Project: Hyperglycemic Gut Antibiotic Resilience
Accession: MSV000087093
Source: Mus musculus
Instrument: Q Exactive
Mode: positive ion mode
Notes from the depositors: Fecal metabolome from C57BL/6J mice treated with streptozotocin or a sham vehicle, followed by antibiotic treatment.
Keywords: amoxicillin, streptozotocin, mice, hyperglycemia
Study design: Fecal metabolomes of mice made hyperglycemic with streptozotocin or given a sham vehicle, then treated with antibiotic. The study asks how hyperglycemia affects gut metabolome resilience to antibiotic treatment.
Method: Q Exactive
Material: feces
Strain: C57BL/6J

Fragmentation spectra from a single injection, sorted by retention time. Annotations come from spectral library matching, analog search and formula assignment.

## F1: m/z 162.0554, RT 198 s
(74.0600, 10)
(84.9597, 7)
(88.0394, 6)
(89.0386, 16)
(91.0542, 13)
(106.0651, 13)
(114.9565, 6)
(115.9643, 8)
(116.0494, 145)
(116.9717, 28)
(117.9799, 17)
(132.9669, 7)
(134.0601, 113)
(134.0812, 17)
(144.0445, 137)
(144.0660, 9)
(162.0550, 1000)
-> Main product ions: 144.0445 C9H6NO+, 134.0601 C8H8NO+, 116.0494 C8H6N+, 89.0386 C7H5+. Composition C9H8NO2+; not identified further. Class: Quinolines and derivatives.

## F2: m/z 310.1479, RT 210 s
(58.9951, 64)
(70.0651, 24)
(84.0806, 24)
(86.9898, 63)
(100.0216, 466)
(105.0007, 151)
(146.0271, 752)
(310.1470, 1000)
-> Peaks explained: 146.0271 C5H8NO2S+, 105.0007 C3H5O2S+, 100.0216 C4H6NS+. Best formula C16H23NO3S as [M+H]+; not identified further.

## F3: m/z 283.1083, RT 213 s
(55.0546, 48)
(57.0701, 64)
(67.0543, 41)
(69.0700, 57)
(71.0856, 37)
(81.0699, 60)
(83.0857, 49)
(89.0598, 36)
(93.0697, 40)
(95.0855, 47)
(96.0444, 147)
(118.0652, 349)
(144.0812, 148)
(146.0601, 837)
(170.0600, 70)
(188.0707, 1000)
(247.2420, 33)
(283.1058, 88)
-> Composition C16H15N2O3+; not identified further.
Ranked candidates for C16H15N2O3 [M]+: O=C(O)C(Cc1c[nH]c2ccccc12)[n+]1cccc(O)c1 (in silico) (23%) | not listed (77%)

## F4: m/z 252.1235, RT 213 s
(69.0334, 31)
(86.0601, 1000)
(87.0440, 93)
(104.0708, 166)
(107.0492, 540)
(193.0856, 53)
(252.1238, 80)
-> Ion C13H18NO4+, likely [M+H]+ of C13H17NO4; structure open. Class: Carboxylic acids and derivatives.
Ranked candidates for C13H17NO4 [M+H]+: O=C(O)CCCNC(=O)CCc1ccc(O)cc1 (in silico) (21%) | not listed (79%)

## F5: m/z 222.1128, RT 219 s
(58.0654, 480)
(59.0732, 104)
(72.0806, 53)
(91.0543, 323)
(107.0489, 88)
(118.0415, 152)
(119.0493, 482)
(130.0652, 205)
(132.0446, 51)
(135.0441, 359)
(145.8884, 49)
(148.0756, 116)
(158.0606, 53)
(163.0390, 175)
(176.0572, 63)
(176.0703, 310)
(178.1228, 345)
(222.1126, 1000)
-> Fragment formulas: 178.1228 C11H16NO+, 176.0703 C10H10NO2+, 135.0441 C8H7O2+, 119.0493 C8H7O+, 91.0543 C7H7+, 58.0654 C3H8N+. Composition C12H16NO3+; not identified further.

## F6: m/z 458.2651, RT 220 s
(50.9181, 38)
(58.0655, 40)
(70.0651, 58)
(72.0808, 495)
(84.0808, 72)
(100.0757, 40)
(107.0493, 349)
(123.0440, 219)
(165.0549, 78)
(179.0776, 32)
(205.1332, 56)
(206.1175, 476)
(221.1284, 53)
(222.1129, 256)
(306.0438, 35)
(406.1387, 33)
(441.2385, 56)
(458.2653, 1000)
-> Peaks explained: 206.1175 C12H16NO2+, 72.0808 C4H10N+. Ion C25H36N3O5+, likely [M+H]+ of C25H35N3O5; structure open. Class: Phenols.

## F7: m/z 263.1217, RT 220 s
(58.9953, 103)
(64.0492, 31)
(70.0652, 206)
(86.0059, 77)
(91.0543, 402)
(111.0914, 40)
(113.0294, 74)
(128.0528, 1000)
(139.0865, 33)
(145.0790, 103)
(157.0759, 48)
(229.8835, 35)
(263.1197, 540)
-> Unknown.

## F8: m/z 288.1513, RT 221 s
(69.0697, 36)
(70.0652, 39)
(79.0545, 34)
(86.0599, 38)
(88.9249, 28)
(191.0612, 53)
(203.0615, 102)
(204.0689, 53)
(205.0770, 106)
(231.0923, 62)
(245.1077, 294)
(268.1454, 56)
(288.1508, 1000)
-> Assigned ions: 245.1077 C14H14FN2O+, 231.0923 C13H12FN2O+, 205.0770 C11H10FN2O+, 203.0615 C11H8FN2O+. Composition C16H19FN3O+; not identified further. Possibly formed in the source.

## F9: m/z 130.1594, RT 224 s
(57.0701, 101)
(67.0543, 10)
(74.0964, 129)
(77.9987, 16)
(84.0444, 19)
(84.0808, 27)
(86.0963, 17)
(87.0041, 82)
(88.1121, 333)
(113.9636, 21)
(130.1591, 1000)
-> Composition C8H20N+; not identified further. Class: Organonitrogen compounds.

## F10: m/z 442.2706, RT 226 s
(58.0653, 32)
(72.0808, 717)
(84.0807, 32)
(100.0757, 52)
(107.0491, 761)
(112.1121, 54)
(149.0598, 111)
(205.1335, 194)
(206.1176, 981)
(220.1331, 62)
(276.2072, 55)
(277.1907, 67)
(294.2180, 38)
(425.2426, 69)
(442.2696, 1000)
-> Ion C25H36N3O4+, likely [M+H]+ of C25H35N3O4; structure open. Class: Phenols.
Ranked candidates for C25H35N3O4 [M+H]+: NCCCCN(CCCNC(=O)CCc1ccc(O)cc1)C(=O)CCc1ccc(O)cc1 (in silico) (17%) | O=C(CCc1ccc(O)cc1)NCCCCNCCCNC(=O)CCc1ccc(O)cc1 (in silico) (3%) | not listed (80%)

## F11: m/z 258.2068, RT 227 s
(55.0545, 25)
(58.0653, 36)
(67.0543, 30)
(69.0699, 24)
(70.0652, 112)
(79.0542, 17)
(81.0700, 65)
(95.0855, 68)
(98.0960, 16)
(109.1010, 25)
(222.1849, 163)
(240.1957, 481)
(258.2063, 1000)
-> Ion C14H28NO3+, likely [M+H]+ of C14H27NO3; structure open. Class: Fatty Acyls.
Ranked candidates for C14H27NO3 [M+H]+: CC1NC(CCCCCCCC(=O)O)CCC1O (46%) | not listed (54%)

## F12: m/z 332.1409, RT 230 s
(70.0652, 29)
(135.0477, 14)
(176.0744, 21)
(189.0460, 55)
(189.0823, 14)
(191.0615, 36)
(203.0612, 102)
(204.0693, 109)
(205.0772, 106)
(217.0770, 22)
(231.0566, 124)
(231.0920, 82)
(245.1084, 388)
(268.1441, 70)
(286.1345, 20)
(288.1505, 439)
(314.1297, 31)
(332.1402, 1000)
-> Ion C17H19FN3O3+, likely [M+H]+ of C17H18FN3O3; structure open. Class: Quinolines and derivatives.

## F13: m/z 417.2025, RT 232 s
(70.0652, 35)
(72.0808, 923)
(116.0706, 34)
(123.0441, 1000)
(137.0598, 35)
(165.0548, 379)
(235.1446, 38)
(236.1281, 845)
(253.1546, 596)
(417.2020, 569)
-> Peaks explained: 123.0441 C7H7O2+, 72.0808 C4H10N+. Ion C22H29N2O6+, likely [M+H]+ of C22H28N2O6; structure open. Class: Phenols.
Ranked candidates for C22H28N2O6 [M+H]+: O=C(CCc1ccc(O)c(O)c1)NCCCCNC(=O)CCc1ccc(O)c(O)c1 (in silico) (20%) | O=C(CCc1ccc(O)cc1O)NCCCCNC(=O)CCc1ccc(O)cc1O (4%) | not listed (76%)

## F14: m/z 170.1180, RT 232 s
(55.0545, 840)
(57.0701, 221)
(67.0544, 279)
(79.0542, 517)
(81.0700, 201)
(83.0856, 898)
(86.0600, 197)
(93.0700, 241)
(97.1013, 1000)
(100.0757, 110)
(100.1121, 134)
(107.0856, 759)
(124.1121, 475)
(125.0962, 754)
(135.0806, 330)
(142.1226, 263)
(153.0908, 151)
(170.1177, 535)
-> Level 3: related to the [M+H-H2O]+ ion of Azelaic acid, O=C(O)CCCCCCCC(=O)O, with +HN -O (-0.9840 Da). Ion formula C9H16NO2+. Suggests O replaced by NH (such as acid to amide). The link is tentative.

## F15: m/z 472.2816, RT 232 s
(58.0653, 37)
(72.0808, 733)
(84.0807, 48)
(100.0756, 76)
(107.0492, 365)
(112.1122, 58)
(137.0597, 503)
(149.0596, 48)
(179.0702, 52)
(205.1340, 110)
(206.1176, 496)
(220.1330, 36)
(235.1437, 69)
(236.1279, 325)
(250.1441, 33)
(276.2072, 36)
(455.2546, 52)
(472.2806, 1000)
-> Ion C26H38N3O5+, likely [M+H]+ of C26H37N3O5; structure open. Class: Phenols.
Ranked candidates for C26H37N3O5 [M+H]+: COc1cc(CCC(=O)NCCCN(CCCCN)C(=O)CCc2ccc(O)cc2)ccc1O (in silico) (12%) | COc1cc(CCC(=O)N(CCCCN)CCCNC(=O)CCc2ccc(O)cc2)ccc1O (in silico) (5%) | not listed (83%)

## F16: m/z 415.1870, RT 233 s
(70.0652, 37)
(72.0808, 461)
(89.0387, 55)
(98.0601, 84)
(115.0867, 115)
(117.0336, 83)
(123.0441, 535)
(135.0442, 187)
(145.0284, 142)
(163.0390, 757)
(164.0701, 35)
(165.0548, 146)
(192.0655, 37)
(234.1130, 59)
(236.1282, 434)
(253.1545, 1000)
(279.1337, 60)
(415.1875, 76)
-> Fragments: 253.1545 C13H21N2O3+, 236.1282 C13H18NO3+, 163.0390 C9H7O3+, 135.0442 C8H7O2+, 123.0441 C7H7O2+, 72.0808 C4H10N+. Ion C22H27N2O6+, likely [M+H]+ of C22H26N2O6; structure open. Class: Cinnamic acids and derivatives.
Ranked candidates for C22H26N2O6 [M+H]+: O=C(C=Cc1ccc(O)c(O)c1)NCCCCNC(=O)CCc1ccc(O)c(O)c1 (in silico) (22%) | not listed (78%)

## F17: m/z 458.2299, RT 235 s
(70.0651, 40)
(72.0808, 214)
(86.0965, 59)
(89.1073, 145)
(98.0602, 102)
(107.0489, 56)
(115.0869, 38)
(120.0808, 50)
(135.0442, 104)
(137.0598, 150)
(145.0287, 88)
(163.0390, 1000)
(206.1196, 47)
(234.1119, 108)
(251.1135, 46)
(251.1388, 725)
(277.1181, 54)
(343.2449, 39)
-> Composition C24H32N3O6+; not identified further. Another ion of the same compound would help confirm this.

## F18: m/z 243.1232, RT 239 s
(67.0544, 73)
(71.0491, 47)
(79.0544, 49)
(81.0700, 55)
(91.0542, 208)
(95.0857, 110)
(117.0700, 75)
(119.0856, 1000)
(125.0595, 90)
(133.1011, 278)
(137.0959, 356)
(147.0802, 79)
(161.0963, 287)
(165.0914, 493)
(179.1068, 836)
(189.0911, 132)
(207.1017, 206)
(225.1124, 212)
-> Ion C12H19O5+, likely [M+H]+ of C12H18O5; structure open.

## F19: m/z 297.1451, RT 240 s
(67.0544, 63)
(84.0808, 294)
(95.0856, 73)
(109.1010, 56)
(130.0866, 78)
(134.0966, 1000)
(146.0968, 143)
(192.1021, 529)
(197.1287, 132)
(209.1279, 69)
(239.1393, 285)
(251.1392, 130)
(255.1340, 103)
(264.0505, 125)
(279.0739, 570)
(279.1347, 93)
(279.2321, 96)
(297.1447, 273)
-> Ion C14H21N2O5+, likely [M+H]+ of C14H20N2O5; structure open. Class: Carboxylic acids and derivatives.

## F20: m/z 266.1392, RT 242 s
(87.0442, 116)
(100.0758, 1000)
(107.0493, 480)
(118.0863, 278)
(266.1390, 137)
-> Composition C14H20NO4+; not identified further.

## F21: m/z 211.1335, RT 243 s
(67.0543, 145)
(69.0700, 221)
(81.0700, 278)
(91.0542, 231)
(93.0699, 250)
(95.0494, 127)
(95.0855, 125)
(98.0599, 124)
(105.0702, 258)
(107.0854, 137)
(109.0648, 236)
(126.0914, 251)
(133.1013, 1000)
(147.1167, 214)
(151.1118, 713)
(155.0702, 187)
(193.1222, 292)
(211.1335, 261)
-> Neutral losses: H2O (water) to 193.1222, C2H4O2 (acetic acid) to 151.1118. Neutral formula C12H18O3 ([M+H]+); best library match Jasmonic acid, SMILES CCC=CCC1C(=O)CCC1CC(=O)O. Compound class: Lipids and lipid-like molecules / Fatty Acyls.

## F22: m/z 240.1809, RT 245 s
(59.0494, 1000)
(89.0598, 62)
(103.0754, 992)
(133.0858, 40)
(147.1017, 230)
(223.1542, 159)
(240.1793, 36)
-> C10H22O5, seen as [M+NH4]+; assigned to Tetraglyme, COCCOCCOCCOCCOC. Class: Organooxygen compounds.
Ranked candidates for C10H22O5 [M+NH4]+: Tetraglyme, COCCOCCOCCOCCOC (99%) | not listed (1%)

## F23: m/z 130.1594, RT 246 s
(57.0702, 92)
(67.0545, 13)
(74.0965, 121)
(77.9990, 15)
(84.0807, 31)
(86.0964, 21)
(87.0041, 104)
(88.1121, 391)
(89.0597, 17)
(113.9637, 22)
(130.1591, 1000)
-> Composition C8H20N+; not identified further. Class: Organonitrogen compounds.

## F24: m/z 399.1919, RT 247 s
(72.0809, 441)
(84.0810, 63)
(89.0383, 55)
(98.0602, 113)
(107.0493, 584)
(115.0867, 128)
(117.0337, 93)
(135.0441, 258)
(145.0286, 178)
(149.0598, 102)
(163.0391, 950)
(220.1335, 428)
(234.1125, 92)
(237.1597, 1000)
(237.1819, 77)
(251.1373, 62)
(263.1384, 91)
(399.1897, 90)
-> Main product ions: 237.1597 C13H21N2O2+, 163.0391 C9H7O3+, 107.0493 C7H7O+. Ion C22H27N2O5+, likely [M+H]+ of C22H26N2O5; structure open. Class: Cinnamic acids and derivatives.
Ranked candidates for C22H26N2O5 [M+H]+: O=C(C=Cc1ccc(O)c(O)c1)NCCCCNC(=O)CCc1ccc(O)cc1 (in silico) (22%) | not listed (78%)

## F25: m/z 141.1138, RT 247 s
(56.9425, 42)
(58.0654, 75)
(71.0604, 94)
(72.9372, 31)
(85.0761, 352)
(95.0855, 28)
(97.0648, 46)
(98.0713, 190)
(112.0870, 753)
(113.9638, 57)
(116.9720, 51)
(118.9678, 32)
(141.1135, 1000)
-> Assigned ions: 112.0870 C5H10N3+, 85.0761 C4H9N2+. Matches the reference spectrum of Methenamine. Formula C6H12N4, ion [M+H]+, structure C1N2CN3CN1CN(C2)C3. Class: Organoheterocyclic compounds > Triazinanes.

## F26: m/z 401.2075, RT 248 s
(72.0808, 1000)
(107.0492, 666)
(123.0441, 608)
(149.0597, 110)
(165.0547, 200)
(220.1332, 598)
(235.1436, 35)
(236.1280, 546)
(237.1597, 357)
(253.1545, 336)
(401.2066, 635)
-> Ion C22H29N2O5+, likely [M+H]+ of C22H28N2O5; structure open. Class: Phenols.
Ranked candidates for C22H28N2O5 [M+H]+: O=C(CCc1ccc(O)cc1)NCCCCNC(=O)CCc1ccc(O)c(O)c1 (in silico) (21%) | not listed (79%)

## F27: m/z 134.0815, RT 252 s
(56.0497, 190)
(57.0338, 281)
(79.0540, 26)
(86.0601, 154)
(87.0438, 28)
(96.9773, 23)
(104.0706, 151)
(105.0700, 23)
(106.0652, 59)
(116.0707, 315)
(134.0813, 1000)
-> Assigned ions: 116.0707 C5H10NO2+, 104.0706 C4H10NO2+, 87.0438 C4H7O2+, 86.0601 C4H8NO+, 57.0338 C3H5O+, 56.0497 C3H6N+. Ion C5H12NO3+, likely [M+H]+ of C5H11NO3; structure open.
Ranked candidates for C5H11NO3 [M+H]+: [4-(hydroxymethyl)-1,3-oxazolidin-4-yl]methanol, OCC1(CO)COCN1 (30%) | 6-amino-1,3-dioxepan-5-ol, NC1COCOCC1O (5%) | not listed (65%)

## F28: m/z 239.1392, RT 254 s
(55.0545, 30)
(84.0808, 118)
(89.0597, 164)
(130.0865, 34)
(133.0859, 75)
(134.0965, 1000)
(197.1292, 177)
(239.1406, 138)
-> Fragments: 197.1292 C10H17N2O2+, 134.0965 C9H12N+, 84.0808 C5H10N+. Tentative composition C12H19N2O3+. Class: Carboxylic acids and derivatives.
Ranked candidates for C12H18N2O3 [M+H]+: CC(=O)NC(CCCCn1cccc1)C(=O)O (in silico) (17%) | not listed (83%)

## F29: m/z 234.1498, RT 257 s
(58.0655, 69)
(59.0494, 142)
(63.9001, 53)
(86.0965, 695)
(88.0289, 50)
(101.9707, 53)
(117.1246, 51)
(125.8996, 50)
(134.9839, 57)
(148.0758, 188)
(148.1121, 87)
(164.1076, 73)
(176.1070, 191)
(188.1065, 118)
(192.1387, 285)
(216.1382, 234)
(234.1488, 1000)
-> Composition C14H20NO2+; not identified further.
